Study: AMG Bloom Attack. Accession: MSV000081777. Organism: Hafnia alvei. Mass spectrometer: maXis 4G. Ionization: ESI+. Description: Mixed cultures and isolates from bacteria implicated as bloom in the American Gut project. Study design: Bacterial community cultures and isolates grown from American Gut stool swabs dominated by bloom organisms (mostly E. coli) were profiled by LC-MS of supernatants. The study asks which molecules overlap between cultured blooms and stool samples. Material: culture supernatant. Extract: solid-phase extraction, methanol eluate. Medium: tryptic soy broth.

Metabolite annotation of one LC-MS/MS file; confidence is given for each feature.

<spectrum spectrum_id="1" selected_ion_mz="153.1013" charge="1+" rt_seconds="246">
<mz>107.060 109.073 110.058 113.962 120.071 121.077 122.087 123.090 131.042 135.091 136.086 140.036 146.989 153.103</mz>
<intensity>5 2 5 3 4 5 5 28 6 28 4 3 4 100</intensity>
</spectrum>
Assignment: Peaks explained: 135.091 C8H11N2+, 123.090 C7H11N2+. Ion C8H13N2O+, likely [M+H]+ of C8H12N2O; structure open.
Candidates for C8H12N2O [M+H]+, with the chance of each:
2-(3,6-dimethylpyrazin-2-yl)ethanol, Cc1cnc(C)c(CCO)n1 30%
2-(5,6-dimethylpyrazin-2-yl)ethanol, Cc1ncc(CCO)nc1C 7%
Cc1cnc(CCO)c(C)n1 (in silico) 6%
something else 57%

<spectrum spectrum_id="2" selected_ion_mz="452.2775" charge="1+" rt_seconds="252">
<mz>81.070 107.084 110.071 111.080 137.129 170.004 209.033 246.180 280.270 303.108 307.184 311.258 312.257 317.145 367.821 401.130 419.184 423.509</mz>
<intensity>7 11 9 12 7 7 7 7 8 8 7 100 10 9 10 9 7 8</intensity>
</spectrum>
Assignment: Fragment formulas: 311.258 C19H35O3+, 111.080 C7H11O+, 107.084 C8H11+, 81.070 C6H9+. Lipid: LPE 16:1 (C21H42NO7P, [M+H]+).

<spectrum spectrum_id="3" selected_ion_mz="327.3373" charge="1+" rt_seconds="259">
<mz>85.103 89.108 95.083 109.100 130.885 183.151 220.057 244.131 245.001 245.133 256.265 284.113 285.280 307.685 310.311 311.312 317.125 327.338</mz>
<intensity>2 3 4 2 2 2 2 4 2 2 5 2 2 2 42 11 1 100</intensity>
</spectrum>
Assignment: Assigned ions: 310.311 C20H40NO+, 109.100 C8H13+, 89.108 C4H13N2+. Ion C20H43N2O+, likely [M+H]+ of C20H42N2O; structure open.
Candidates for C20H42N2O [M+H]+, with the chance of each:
N-(2-aminoethyl)octadecanamide, CCCCCCCCCCCCCCCCCC(=O)NCCN 12%
palmitoylputrescine, CCCCCCCCCCCCCCCC(=O)NCCCCN 8%
4-amino-N-hexadecylbutanamide, CCCCCCCCCCCCCCCCNC(=O)CCCN 4%
something else 76%

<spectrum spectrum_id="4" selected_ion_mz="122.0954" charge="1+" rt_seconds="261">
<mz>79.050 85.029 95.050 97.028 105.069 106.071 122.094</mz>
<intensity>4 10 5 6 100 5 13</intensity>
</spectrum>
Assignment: Composition C8H12N+; not identified further. Class: Benzene and substituted derivatives.

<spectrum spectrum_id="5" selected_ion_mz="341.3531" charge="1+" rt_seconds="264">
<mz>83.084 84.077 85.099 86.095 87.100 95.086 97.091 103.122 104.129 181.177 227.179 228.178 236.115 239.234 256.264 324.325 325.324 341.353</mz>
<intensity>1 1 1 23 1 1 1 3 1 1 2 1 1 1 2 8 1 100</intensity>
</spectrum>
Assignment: Fragment formulas: 324.325 C21H42NO+, 103.122 C5H15N2+, 86.095 C5H12N+. Ion C21H45N2O+, likely [M+H]+ of C21H44N2O; structure open. Class: Fatty Acyls.
Candidates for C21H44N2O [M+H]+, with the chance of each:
N-(5-aminopentyl)hexadecanamide, CCCCCCCCCCCCCCCC(=O)NCCCCCN (in silico) 11%
something else 89%

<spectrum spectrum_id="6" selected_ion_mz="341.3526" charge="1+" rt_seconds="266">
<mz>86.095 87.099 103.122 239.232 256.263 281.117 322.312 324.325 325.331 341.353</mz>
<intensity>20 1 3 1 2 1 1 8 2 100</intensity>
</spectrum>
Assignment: Fragment formulas: 324.325 C21H42NO+, 256.263 C16H34NO+, 103.122 C5H15N2+, 86.095 C5H12N+. Ion C21H45N2O+, likely [M+H]+ of C21H44N2O; structure open. Class: Fatty Acyls.
Candidates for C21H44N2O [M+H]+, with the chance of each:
N-(5-aminopentyl)hexadecanamide, CCCCCCCCCCCCCCCC(=O)NCCCCCN (in silico) 11%
something else 89%

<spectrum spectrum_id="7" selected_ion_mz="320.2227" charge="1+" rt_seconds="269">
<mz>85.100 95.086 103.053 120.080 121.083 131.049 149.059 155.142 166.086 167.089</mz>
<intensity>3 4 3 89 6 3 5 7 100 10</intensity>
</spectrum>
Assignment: Diagnostic: 120.080 phenylalanine immonium. C19H29NO3, seen as [M+H]+. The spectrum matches Phe-C10:0, CCCCCCCCCC(=O)NC(Cc1ccccc1)C(=O)O (MSI level 2).

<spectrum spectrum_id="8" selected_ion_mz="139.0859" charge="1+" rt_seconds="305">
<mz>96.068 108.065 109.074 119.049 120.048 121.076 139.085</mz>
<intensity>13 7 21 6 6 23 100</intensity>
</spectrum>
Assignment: Main product ions: 121.076 C7H9N2+, 109.074 C6H9N2+. Ion C7H11N2O+, likely [M+H]+ of C7H10N2O; structure open.
Candidates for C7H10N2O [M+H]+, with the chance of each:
2-(3-methylpyrazin-2-yl)ethanol, Cc1nccnc1CCO 23%
2-(6-methylpyrazin-2-yl)ethanol, Cc1cncc(CCO)n1 21%
2-(5-methylpyrazin-2-yl)ethanol, Cc1cnc(CCO)cn1 5%
3-(2-methyl-1H-imidazol-5-yl)prop-2-en-1-ol, Cc1ncc(C=CCO)[nH]1 3%
something else 48%

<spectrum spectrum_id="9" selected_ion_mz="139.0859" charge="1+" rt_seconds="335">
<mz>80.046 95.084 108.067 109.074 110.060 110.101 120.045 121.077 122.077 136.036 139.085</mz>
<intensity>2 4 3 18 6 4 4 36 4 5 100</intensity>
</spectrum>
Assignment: Fragments: 121.077 C7H9N2+, 109.074 C6H9N2+. Ion C7H11N2O+, likely [M+H]+ of C7H10N2O; structure open.
Candidates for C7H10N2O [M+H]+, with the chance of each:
2-(3-methylpyrazin-2-yl)ethanol, Cc1nccnc1CCO 22%
2-(6-methylpyrazin-2-yl)ethanol, Cc1cncc(CCO)n1 21%
2-(5-methylpyrazin-2-yl)ethanol, Cc1cnc(CCO)cn1 5%
3-(2-methyl-1H-imidazol-5-yl)prop-2-en-1-ol, Cc1ncc(C=CCO)[nH]1 3%
something else 49%

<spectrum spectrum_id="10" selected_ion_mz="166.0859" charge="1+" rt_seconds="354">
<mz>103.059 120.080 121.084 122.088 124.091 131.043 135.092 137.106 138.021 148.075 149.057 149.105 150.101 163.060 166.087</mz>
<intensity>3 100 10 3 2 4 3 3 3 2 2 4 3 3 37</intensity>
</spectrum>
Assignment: Composition C9H12NO2+; not identified further.
Candidates, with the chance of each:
Cinnamic acid, O=C(O)C=Cc1ccccc1 as [M+NH4]+ 30%
Phenylalanine, NC(Cc1ccccc1)C(=O)O as [M+H]+ 3%
something else 67%

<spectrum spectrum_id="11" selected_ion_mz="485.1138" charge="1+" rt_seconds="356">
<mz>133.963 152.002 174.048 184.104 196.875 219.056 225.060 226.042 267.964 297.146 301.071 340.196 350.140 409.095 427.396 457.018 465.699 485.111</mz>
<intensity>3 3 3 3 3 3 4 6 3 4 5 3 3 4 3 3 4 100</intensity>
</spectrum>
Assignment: Composition C23H21F3N2NaO3S+; not identified further. Another ion of the same compound would help confirm this.

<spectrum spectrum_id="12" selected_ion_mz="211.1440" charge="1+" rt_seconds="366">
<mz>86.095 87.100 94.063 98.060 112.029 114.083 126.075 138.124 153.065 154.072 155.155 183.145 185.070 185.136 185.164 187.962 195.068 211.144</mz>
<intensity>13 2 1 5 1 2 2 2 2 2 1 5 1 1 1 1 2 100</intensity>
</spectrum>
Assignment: Fragment formulas: 153.065 C7H9N2O2+, 98.060 C5H8NO+, 94.063 C6H8N+, 86.095 C5H12N+. Composition C11H19N2O2+; not identified further. Class: Carboxylic acids and derivatives.
Candidates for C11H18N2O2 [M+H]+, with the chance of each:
Cyclo(proline-leucine), CC(C)CC1NC(=O)C2CCCN2C1=O 25%
CCCCC1NC(=O)C2CCCN2C1=O 7%
something else 68%

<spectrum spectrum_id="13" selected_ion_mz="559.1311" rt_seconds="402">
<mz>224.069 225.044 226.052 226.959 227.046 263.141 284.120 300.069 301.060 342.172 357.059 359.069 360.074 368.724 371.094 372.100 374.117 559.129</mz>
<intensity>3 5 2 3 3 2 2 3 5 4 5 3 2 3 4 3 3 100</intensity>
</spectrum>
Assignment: Not annotated.

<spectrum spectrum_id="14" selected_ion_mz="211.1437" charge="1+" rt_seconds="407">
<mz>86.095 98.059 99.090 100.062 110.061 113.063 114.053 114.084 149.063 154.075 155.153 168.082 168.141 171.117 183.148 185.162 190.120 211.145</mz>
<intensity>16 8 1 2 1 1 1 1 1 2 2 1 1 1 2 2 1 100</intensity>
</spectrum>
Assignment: Assigned ions: 183.148 C10H19N2O+, 155.153 C9H19N2+, 114.053 C5H8NO2+, 99.090 C5H11N2+, 98.059 C5H8NO+, 86.095 C5H12N+. Composition C11H19N2O2+; not identified further.
Candidates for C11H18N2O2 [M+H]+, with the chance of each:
CCCCC1NC(=O)C2CCCN2C1=O 7%
Cyclo(proline-leucine), CC(C)CC1NC(=O)C2CCCN2C1=O 5%
something else 88%

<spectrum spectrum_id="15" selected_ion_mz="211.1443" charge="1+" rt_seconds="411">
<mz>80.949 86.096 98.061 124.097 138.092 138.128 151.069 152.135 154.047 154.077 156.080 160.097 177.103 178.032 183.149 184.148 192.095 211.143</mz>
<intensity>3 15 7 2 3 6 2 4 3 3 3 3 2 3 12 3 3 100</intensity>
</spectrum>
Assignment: Fragments: 183.149 C10H19N2O+, 177.103 C10H13N2O+, 138.128 C9H16N+, 98.061 C5H8NO+, 86.096 C5H12N+. Composition C11H19N2O2+; not identified further. Class: Carboxylic acids and derivatives.
Candidates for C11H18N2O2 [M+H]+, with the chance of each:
Cyclo(proline-leucine), CC(C)CC1NC(=O)C2CCCN2C1=O 22%
CCCCC1NC(=O)C2CCCN2C1=O 7%
something else 71%

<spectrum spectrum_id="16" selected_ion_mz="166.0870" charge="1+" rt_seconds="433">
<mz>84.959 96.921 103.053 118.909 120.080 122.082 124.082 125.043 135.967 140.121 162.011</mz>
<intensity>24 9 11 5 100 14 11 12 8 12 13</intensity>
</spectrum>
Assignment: Main product ions: 120.080 C8H10N+, 103.053 C8H7+. Ion C9H12NO2+, likely [M+H]+ of C9H11NO2; structure open.
Candidates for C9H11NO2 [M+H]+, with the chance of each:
Phenylalanine, NC(Cc1ccccc1)C(=O)O 37%
something else 63%

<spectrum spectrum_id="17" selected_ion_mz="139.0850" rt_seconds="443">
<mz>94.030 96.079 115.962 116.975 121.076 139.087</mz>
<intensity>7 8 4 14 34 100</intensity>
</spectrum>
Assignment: No confident match or formula.

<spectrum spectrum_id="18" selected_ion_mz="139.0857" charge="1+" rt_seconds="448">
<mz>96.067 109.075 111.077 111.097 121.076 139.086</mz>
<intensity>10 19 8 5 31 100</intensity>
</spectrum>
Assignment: Peaks explained: 121.076 C7H9N2+, 109.075 C6H9N2+. Ion C7H11N2O+, likely [M+H]+ of C7H10N2O; structure open.
Candidates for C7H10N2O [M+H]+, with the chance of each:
(5-cyclopropyl-1H-imidazol-2-yl)methanol, OCc1ncc(C2CC2)[nH]1 24%
[2-(1H-imidazol-2-yl)cyclopropyl]methanol, OCC1CC1c1ncc[nH]1 9%
3-(2-methyl-1H-imidazol-5-yl)prop-2-en-1-ol, Cc1ncc(C=CCO)[nH]1 7%
(5,6-dimethylpyrazin-2-yl)methanol, Cc1ncc(CO)nc1C 4%
3-methyl-1-(oxiran-2-ylmethyl)pyrazole, Cc1ccn(CC2CO2)n1 3%
something else 53%

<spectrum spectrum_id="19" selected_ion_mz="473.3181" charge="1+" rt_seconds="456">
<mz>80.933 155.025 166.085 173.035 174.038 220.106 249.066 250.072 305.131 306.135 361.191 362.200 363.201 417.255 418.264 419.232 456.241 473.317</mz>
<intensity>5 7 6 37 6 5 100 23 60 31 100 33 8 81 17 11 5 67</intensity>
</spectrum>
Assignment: Peaks explained: 417.255 C25H38O3P+, 361.191 C21H30O3P+, 305.131 C17H22O3P+, 173.035 C7H10O3P+. Ion C29H46O3P+, likely [M+H]+ of C29H45O3P; structure open. Class: Benzene and substituted derivatives.
Candidates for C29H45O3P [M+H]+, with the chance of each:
CC(C)(C)c1ccc(OP(C)(=O)Oc2ccc(C(C)(C)C)cc2C(C)(C)C)c(C(C)(C)C)c1 25%
bis(2,4-ditert-butylphenyl) methyl phosphite, COP(Oc1ccc(C(C)(C)C)cc1C(C)(C)C)Oc1ccc(C(C)(C)C)cc1C(C)(C)C 14%
Cc1cc(C(C)(C)C)c(OP(O)Oc2ccc(C(C)(C)C)cc2C(C)(C)C)c(C(C)(C)C)c1 11%
something else 50%

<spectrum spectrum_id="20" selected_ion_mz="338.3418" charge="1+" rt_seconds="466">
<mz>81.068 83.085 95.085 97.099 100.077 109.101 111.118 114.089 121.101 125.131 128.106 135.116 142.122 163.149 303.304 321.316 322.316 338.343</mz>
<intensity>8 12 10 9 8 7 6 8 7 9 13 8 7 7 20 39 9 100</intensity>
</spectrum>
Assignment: Assigned ions: 321.316 C22H41O+, 303.304 C22H39+, 128.106 C7H14NO+, 97.099 C7H13+, 95.085 C7H11+, 83.085 C6H11+. Ion C22H44NO+, likely [M+H]+ of C22H43NO; structure open. Class: Fatty Acyls.

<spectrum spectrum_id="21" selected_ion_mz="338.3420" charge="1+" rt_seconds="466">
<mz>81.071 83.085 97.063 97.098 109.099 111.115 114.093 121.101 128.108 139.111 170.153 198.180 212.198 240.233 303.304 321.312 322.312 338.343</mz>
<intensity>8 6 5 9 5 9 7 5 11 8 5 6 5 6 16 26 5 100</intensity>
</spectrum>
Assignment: Fragments: 321.312 C22H41O+, 303.304 C22H39+, 128.108 C7H14NO+. Ion C22H44NO+, likely [M+H]+ of C22H43NO; structure open. Class: Fatty Acyls.

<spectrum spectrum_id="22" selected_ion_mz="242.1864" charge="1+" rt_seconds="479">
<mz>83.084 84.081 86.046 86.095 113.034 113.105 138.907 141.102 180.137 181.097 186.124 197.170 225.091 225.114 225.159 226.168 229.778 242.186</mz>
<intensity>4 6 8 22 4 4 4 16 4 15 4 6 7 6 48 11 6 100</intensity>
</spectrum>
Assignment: Fragments: 225.159 C12H21N2O2+, 141.102 C7H13N2O+, 86.095 C5H12N+. Composition C12H24N3O2+; not identified further.
Candidates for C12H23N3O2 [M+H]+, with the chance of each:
3-(4-aminobutyl)-6-(2-methylpropyl)piperazine-2,5-dione, CC(C)CC1NC(=O)C(CCCCN)NC1=O 40%
3-(4-aminobutyl)-6-[(2S)-butan-2-yl]piperazine-2,5-dione, CCC(C)C1NC(=O)C(CCCCN)NC1=O (in silico) 10%
something else 50%

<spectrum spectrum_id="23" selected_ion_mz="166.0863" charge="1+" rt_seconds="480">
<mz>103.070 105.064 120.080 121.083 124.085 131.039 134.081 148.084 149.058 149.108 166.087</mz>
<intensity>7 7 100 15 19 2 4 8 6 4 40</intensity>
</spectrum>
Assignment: Ion C9H12NO2+, likely [M+H]+ of C9H11NO2; structure open.
Candidates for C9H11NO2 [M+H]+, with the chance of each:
Phenylalanine, NC(Cc1ccccc1)C(=O)O 31%
something else 69%

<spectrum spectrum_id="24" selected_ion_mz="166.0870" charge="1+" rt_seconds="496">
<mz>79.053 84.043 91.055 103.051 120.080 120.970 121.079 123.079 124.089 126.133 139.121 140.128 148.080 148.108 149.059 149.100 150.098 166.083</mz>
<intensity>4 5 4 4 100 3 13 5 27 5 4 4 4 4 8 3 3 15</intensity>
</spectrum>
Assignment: Fragments: 149.059 C9H9O2+, 120.080 C8H10N+. Ion C9H12NO2+, likely [M+H]+ of C9H11NO2; structure open.
Candidates, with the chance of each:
Phenylalanine, NC(Cc1ccccc1)C(=O)O as [M+H]+ 22%
Cinnamic acid, O=C(O)C=Cc1ccccc1 as [M+NH4]+ 8%
something else 70%

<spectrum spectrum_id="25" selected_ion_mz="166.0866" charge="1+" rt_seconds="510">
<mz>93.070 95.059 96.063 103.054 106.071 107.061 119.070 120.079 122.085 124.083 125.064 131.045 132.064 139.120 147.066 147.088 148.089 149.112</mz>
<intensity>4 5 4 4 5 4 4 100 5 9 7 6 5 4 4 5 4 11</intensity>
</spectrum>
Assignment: Fragment formulas: 120.079 C8H10N+, 103.054 C8H7+. Composition C9H12NO2+; not identified further.
Candidates, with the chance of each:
Cinnamic acid, O=C(O)C=Cc1ccccc1 as [M+NH4]+ 30%
Phenylalanine, NC(Cc1ccccc1)C(=O)O as [M+H]+ 12%
something else 58%

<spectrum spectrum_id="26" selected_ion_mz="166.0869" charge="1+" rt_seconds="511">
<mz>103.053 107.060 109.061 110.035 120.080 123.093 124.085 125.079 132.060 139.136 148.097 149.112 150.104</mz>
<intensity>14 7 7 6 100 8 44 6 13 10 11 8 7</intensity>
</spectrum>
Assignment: Fragment formulas: 120.080 C8H10N+, 103.053 C8H7+. Ion C9H12NO2+, likely [M+H]+ of C9H11NO2; structure open.
Candidates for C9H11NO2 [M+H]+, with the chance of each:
Phenylalanine, NC(Cc1ccccc1)C(=O)O 23%
something else 77%

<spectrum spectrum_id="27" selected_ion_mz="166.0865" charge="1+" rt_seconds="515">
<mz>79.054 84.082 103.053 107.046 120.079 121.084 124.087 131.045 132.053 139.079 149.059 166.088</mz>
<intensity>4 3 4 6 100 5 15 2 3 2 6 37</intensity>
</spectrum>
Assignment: Assigned ions: 149.059 C9H9O2+, 120.079 C8H10N+. Formula C9H11NO2, ion [M+H]+. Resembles Phenylalanine (NC(Cc1ccccc1)C(=O)O) but not peak for peak; possibly an isomer. Belongs to Organic acids and derivatives / Carboxylic acids and derivatives.

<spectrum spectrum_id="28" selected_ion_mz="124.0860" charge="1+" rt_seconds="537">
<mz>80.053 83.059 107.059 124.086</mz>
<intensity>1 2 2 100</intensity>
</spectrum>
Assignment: Peaks explained: 107.059 C6H7N2+, 83.059 C4H7N2+. Composition C6H10N3+; not identified further.

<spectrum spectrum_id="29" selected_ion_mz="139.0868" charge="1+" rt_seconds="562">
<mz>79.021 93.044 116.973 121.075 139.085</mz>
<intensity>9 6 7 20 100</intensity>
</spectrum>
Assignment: Peaks explained: 121.075 C7H9N2+, 93.044 C5H5N2+. Ion C7H11N2O+, likely [M+H]+ of C7H10N2O; structure open.
Candidates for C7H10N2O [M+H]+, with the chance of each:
2,4,5,6-tetrahydro-1H-indazol-4-ol, OC1CCC=C2NNC=C21 28%
5-methyl-6,7-dihydro-5H-pyrrolo[1,2-a]imidazol-7-ol, CC1CC(O)c2nccn21 4%
5,6-diaminobicyclo[2.2.1]hepta-2,4-dien-1-ol, NC1=C2C=CC(O)(C2)C1N 4%
something else 64%
